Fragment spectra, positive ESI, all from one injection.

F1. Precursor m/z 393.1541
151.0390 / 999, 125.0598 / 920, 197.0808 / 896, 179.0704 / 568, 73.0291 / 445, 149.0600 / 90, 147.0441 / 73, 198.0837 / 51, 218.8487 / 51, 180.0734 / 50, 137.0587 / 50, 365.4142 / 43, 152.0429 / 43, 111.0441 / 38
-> Peaks explained: 197.0808 C10H13O4+, 151.0390 C8H7O3+, 125.0598 C7H9O2+. Composition C20H25O8+; not identified further. Likely class: Organooxygen compounds. Estimated probability 1.00. It comes off at 154 s.

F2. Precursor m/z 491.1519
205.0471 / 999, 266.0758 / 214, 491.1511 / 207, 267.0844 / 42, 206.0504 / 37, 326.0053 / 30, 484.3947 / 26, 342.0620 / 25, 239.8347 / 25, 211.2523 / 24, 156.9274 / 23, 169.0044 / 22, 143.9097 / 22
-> Likely formula C22H28O11 ([M+Na]+, ion C22H28NaO11+). Estimated probability 0.96. It comes off at 155 s.
Possible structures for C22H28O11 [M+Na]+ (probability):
- COc1cc(C(=O)C(CO)Oc2c(OC)cc(C(O)C(O)CO)cc2OC)cc(OC)c1O (in silico) (0.19)
- other (0.81)

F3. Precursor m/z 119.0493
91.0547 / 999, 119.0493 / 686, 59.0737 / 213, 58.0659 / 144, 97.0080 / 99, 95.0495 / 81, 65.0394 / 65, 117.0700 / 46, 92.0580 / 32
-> Peaks explained: 91.0547 C7H7+, 65.0394 C5H5+. Composition C8H7O+; not identified further. May be an in-source fragment. Estimated probability 1.00. It comes off at 156 s.

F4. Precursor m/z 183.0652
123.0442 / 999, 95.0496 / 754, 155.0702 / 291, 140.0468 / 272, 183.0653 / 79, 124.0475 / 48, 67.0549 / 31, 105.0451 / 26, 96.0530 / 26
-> Level 2: Syringaldehyde | C9H10O4 | [M+H]+ | COc1cc(C=O)cc(OC)c1O. Compound class: Phenols. It comes off at 157 s.

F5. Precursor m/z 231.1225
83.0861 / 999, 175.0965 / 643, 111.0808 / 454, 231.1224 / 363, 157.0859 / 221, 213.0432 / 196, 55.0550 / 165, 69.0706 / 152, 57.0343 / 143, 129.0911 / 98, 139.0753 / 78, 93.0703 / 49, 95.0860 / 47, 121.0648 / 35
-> Composition C11H19O5+; not identified further. Estimated probability 0.99. It comes off at 160 s.
Possible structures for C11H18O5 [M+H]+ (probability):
- 8-(oxiran-2-ylmethoxy)-8-oxooctanoic acid, O=C(O)CCCCCCC(=O)OCC1CO1 (0.24)
- O=C1CCCCCCC(=O)OC(CO)CO1 (in silico) (0.03)
- other (0.73)

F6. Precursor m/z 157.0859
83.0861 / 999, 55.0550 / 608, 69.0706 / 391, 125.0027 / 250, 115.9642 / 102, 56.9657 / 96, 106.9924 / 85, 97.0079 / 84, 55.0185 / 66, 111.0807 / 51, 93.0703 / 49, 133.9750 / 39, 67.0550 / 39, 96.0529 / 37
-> Fragment formulas: 83.0861 C6H11+, 69.0706 C5H9+, 55.0550 C4H7+, 55.0185 C3H3O+. Composition C8H13O3+; not identified further. May be an in-source fragment. Estimated probability 1.00. It comes off at 161 s.

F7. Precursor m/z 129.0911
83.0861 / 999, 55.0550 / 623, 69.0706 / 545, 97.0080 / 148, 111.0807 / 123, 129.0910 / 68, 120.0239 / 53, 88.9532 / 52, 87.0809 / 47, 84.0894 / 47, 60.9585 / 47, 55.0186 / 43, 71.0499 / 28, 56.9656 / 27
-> Likely formula C7H12O2 ([M+H]+, ion C7H13O2+). Likely class: Lactones. Estimated probability 0.93. It comes off at 161 s.
Possible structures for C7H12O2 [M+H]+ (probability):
- CCC1CCCC(=O)O1 (0.04)
- 4-butan-2-yloxetan-2-one, CCC(C)C1CC(=O)O1 (0.04)
- CC1CCC(=O)OC1C (0.04)
- other (0.88)

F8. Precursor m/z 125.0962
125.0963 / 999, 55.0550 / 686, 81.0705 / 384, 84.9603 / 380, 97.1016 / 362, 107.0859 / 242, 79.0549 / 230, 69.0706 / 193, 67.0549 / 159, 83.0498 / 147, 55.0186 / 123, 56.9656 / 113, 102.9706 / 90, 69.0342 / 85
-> Fragments: 81.0705 C6H9+, 55.0550 C4H7+. Composition C8H13O+; not identified further. May be an in-source fragment. Estimated probability 1.00. It comes off at 164 s.

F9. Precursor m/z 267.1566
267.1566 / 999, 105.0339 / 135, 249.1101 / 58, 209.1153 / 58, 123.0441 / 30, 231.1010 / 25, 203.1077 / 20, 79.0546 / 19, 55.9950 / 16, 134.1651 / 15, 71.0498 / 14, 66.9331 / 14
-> Composition C13H24NaO4+; not identified further. This ion alone may not settle the call. Estimated probability 0.91. It comes off at 168 s.

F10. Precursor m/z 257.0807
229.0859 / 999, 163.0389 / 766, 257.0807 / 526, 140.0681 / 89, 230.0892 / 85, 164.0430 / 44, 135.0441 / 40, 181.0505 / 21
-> Likely formula C15H12O4 ([M+H]+, ion C15H13O4+). Estimated probability 0.72. It comes off at 171 s.

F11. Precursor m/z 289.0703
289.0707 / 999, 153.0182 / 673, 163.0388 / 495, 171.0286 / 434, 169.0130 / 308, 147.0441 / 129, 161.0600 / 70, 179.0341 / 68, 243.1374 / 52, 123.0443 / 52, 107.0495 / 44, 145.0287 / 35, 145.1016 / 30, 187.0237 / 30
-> Assigned ions: 171.0286 C7H7O5+, 163.0388 C9H7O3+, 153.0182 C7H5O4+. Composition C15H13O6+; not identified further. Likely class: Linear 1,3-diarylpropanoids. Estimated probability 1.00. It comes off at 175 s.

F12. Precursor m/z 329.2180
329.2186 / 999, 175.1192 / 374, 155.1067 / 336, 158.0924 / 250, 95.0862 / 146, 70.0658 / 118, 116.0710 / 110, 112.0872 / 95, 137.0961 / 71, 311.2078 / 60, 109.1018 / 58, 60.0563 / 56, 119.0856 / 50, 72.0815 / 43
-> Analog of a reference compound (CCCC=CC(=O)NC(CCCNC(=N)N)C(=O)O); mass difference +58.0419, +C3H6O. So [M+H]+ of C15H28N4O4. The link is tentative. It comes off at 176 s.

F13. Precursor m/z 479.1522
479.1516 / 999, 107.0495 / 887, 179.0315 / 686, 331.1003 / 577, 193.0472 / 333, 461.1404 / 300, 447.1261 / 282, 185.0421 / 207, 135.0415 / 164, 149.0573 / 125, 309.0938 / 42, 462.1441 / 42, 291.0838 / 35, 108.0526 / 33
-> Likely formula C21H28O11 ([M+Na]+, ion C21H28NaO11+). Estimated probability 0.99. It comes off at 177 s.

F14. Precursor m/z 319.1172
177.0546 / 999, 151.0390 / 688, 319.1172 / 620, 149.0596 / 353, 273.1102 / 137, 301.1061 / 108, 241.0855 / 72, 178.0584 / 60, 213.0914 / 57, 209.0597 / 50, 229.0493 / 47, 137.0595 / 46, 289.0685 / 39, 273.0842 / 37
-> Fragments: 177.0546 C10H9O3+, 151.0390 C8H7O3+, 149.0596 C9H9O2+. Likely formula C17H18O6 ([M+H]+, ion C17H19O6+). Estimated probability 0.99. It comes off at 178 s.
Possible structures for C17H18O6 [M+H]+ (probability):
- COc1cc(C(=O)C(CO)c2ccc(O)c(OC)c2)ccc1O (0.41)
- Erone, COc1cc(C(=O)C(CO)Oc2ccccc2OC)ccc1O (0.18)
- COc1ccc(C(=O)C(O)Cc2ccc(O)c(OC)c2)c(O)c1 (0.07)
- COc1ccc(O)c(C(=O)C(CO)c2ccc(OC)c(O)c2)c1 (0.04)
- other (0.30)

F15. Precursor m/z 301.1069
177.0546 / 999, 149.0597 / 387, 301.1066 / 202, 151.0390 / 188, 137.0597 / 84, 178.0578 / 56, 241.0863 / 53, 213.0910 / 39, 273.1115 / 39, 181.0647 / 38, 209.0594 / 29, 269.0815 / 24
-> Fragment formulas: 241.0863 C15H13O3+, 213.0910 C14H13O2+, 177.0546 C10H9O3+, 151.0390 C8H7O3+, 149.0597 C9H9O2+, 137.0597 C8H9O2+. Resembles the [M+H]+ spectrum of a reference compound (COc1ccc2c(c1)C(=O)CC(c1ccccc1)O2, m/z 255.1016); the precursor differs by +CH2O2. That gives C17H16O5 ([M+H]+). The link is tentative. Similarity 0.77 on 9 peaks. It comes off at 178 s.

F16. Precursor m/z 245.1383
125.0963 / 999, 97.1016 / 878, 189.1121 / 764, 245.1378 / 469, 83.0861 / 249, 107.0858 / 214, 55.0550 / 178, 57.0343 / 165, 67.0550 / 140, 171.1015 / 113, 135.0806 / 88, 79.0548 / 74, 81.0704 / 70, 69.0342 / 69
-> Composition C12H21O5+; not identified further. Estimated probability 1.00. It comes off at 180 s.

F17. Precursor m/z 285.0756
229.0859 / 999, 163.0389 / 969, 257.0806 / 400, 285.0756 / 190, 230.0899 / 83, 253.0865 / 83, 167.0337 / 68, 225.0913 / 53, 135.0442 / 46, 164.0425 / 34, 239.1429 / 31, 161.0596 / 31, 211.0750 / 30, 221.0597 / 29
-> [M+H]+ of C16H12O5. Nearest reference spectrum Prunetin, COc1cc(O)c2c(=O)c(-c3ccc(O)cc3)coc2c1; the fit is partial, so an isomer is as likely. Class: Phenylpropanoids and polyketides / Isoflavonoids. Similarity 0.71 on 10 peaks. It comes off at 183 s.

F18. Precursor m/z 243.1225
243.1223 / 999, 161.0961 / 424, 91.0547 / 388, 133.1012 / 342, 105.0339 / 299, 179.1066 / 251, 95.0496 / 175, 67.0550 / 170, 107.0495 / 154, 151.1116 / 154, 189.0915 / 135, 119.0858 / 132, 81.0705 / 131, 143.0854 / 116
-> Fragment formulas: 161.0961 C11H13O+, 91.0547 C7H7+. Composition C12H19O5+; not identified further. Estimated probability 1.00. It comes off at 185 s.

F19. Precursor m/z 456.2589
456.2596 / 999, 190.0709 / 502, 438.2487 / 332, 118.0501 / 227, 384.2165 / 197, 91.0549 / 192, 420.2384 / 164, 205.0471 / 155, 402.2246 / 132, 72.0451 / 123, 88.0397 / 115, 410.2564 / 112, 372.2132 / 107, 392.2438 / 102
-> Composition C23H38NO8+; not identified further. Estimated probability 0.90. It comes off at 186 s.

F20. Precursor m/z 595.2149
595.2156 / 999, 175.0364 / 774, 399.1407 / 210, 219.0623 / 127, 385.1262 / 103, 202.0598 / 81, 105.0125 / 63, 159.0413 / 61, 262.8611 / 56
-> Assigned ions: 385.1262 C19H22NaO7+, 175.0364 C8H8NaO3+, 159.0413 C8H8NaO2+. Likely formula C30H36O11 ([M+Na]+, ion C30H36NaO11+). Estimated probability 0.96. It comes off at 186 s.
Possible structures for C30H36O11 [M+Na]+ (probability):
- COc1cc(C(O)C(CO)Oc2ccc(C(O)C(CO)Oc3ccc(C=CCO)cc3OC)cc2OC)ccc1O (in silico) (0.13)
- COc1cc(C(O)C(CO)Oc2c(OC)cc(C3Oc4c(O)cc(CCCO)cc4C3CO)cc2OC)ccc1O (in silico) (0.06)
- COc1cc(C(O)C(CO)Oc2ccc(C3OC(c4ccc(O)c(OC)c4)C(CO)C3CO)cc2OC)ccc1O (0.03)
- COc1ccc(C(O)C(CO)Oc2c(OC)cc(C3Oc4c(O)cc(CCCO)cc4C3CO)cc2OC)cc1O (0.03)
- other (0.75)

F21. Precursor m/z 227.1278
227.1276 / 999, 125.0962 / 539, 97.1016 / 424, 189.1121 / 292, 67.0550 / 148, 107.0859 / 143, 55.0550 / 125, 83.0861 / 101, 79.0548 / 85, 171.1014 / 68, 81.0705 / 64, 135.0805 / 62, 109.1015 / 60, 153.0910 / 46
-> Composition C12H19O4+; not identified further. Estimated probability 1.00. It comes off at 186 s.

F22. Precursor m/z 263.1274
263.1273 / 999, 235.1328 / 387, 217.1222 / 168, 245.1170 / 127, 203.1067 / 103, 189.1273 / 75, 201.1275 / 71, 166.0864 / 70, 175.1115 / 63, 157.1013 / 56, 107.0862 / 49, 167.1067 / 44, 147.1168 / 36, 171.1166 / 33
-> Fragment formulas: 245.1170 C15H17O3+, 235.1328 C14H19O3+, 217.1222 C14H17O2+. Likely formula C15H18O4 ([M+H]+, ion C15H19O4+). Estimated probability 0.93. It comes off at 187 s.
Possible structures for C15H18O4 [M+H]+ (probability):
- CC1=C2CCC(C)C34OC(=O)CC3C4(C)C2OC1=O (0.10)
- CC1=C2C(=O)CC(C)C3CCC(=O)C3(C)C2OC1=O (0.03)
- other (0.87)

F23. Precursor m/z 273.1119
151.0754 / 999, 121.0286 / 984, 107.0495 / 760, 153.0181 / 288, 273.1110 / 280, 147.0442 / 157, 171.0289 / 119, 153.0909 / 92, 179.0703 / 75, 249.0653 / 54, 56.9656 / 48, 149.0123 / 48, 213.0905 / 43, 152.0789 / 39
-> Fragment formulas: 151.0754 C9H11O2+, 121.0286 C7H5O2+, 107.0495 C7H7O+. Composition C16H17O4+; not identified further. Estimated probability 0.99. It comes off at 188 s.

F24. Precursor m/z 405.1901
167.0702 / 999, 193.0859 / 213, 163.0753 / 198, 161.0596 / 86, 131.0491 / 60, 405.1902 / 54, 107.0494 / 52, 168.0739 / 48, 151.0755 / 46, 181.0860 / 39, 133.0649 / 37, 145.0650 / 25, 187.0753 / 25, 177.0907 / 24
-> Main product ions: 193.0859 C11H13O3+, 167.0702 C9H11O3+, 163.0753 C10H11O2+, 161.0596 C10H9O2+, 131.0491 C9H7O+, 107.0494 C7H7O+. Composition C22H29O7+; not identified further. Estimated probability 1.00. It comes off at 188 s.

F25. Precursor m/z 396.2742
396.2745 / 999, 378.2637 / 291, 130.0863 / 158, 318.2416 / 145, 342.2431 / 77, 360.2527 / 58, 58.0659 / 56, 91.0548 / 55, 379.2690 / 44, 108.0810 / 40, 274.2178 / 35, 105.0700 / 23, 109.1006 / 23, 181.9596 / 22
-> Assigned ions: 378.2637 C22H36NO4+, 130.0863 C6H12NO2+. Likely formula C22H37NO5 ([M+H]+, ion C22H38NO5+). Estimated probability 0.80. It comes off at 189 s.
Possible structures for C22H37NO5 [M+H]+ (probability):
- Prostaglandin H2-ethanolamine, CCCCCC(O)C=CC1C2CC(OO2)C1CC=CCCCC(=O)NCCO (0.10)
- Prostaglandin E2 Ethanolamide, CCCCCC(O)C=CC1C(O)CC(=O)C1CC=CCCCC(=O)NCCO (0.07)
- CCCCCC(O)C=CC1C(O)CC2OC(CCCCC(=O)NCCO)=CC21 (in silico) (0.04)
- other (0.79)

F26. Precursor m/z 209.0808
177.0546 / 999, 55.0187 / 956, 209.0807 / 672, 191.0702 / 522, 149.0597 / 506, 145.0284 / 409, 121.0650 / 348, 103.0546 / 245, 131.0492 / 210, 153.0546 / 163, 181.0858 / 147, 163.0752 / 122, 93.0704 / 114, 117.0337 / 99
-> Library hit: Sinapaldehyde; C11H12O4; [M+H]+; COc1cc(C=CC=O)cc(OC)c1O. Compound class: Benzenoids / Phenols. It comes off at 190 s.

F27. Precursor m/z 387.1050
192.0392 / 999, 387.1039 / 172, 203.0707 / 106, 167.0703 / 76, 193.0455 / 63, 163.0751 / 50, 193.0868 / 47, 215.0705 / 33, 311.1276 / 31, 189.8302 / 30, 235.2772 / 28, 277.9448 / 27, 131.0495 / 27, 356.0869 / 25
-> Likely formula C18H20O8 ([M+Na]+, ion C18H20NaO8+). Estimated probability 0.98. It comes off at 190 s.

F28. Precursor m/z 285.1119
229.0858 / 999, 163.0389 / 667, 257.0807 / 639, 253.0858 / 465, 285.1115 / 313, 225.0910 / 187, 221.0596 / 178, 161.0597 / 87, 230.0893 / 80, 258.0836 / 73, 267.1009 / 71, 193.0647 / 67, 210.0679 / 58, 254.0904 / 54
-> Composition C17H17O4+; not identified further. Estimated probability 0.99. It comes off at 192 s.
Possible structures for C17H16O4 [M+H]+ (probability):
- 4,4'-Dimethoxydalbergione, C=CC(C1=CC(=O)C(OC)=CC1=O)c1ccc(OC)cc1 (0.06)
- 3,4-dimethoxydalbergione, C=CC(C1=CC(=O)C(OC)=C(OC)C1=O)c1ccccc1 (0.05)
- other (0.89)

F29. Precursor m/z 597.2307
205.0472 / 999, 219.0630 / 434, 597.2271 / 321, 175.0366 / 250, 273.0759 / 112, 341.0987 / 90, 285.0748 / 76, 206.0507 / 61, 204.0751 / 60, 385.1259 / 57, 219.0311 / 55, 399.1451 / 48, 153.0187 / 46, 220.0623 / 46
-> Likely formula C30H38O11 ([M+Na]+, ion C30H38NaO11+). Likely class: Dibenzylbutane lignans. Estimated probability 0.90. It comes off at 193 s.

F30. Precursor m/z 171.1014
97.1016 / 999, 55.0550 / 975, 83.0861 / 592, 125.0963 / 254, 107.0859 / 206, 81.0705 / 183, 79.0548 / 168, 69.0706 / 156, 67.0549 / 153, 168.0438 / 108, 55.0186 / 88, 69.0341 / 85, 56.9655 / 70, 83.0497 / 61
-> Composition C9H15O3+; not identified further. Likely class: Lactones. Estimated probability 1.00. It comes off at 194 s.

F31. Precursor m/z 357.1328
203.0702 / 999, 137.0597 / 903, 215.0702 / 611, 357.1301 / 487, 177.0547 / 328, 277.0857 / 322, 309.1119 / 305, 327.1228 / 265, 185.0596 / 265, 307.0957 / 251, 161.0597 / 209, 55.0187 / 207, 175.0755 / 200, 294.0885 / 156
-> Main product ions: 215.0702 C13H11O3+, 203.0702 C12H11O3+, 177.0547 C10H9O3+, 137.0597 C8H9O2+. Composition C20H21O6+; not identified further. Estimated probability 1.00. It comes off at 194 s.
Possible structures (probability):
- Balanophonin, COc1cc(C2Oc3c(OC)cc(C=CC=O)cc3C2CO)ccc1O as [M+H]+ (0.17)
- Erythro-Guaiacylglycerol-beta-coniferyl aldehyde ether, COc1cc(C(O)C(CO)Oc2ccc(C=CC=O)cc2OC)ccc1O as [M+H-H2O]+ (0.04)
- Pluviatilol, COc1cc(C2OCC3C(c4ccc5c(c4)OCO5)OCC23)ccc1O as [M+H]+ (0.03)
- other (0.76)

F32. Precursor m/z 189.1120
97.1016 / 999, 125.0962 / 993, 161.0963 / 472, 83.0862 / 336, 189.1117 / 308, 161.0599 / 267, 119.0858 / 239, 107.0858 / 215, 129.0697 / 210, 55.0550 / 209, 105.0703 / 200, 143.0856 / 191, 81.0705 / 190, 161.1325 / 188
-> Composition C9H17O4+; not identified further. Estimated probability 1.00. It comes off at 195 s.

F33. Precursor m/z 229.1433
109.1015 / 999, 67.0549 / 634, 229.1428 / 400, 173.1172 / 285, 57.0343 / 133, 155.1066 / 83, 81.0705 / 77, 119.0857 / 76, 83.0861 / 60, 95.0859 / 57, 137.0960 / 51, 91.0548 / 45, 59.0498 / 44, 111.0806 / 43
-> Main product ions: 173.1172 C9H17O3+, 155.1066 C9H15O2+, 109.1015 C8H13+, 81.0705 C6H9+, 67.0549 C5H7+, 57.0343 C3H5O+. Likely formula C12H20O4 ([M+H]+, ion C12H21O4+). Estimated probability 0.96. It comes off at 196 s.

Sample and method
MS platform: Q Exactive
Sample: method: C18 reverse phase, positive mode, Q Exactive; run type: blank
Dataset: ONR Primary - Stool and Plasma
Accession: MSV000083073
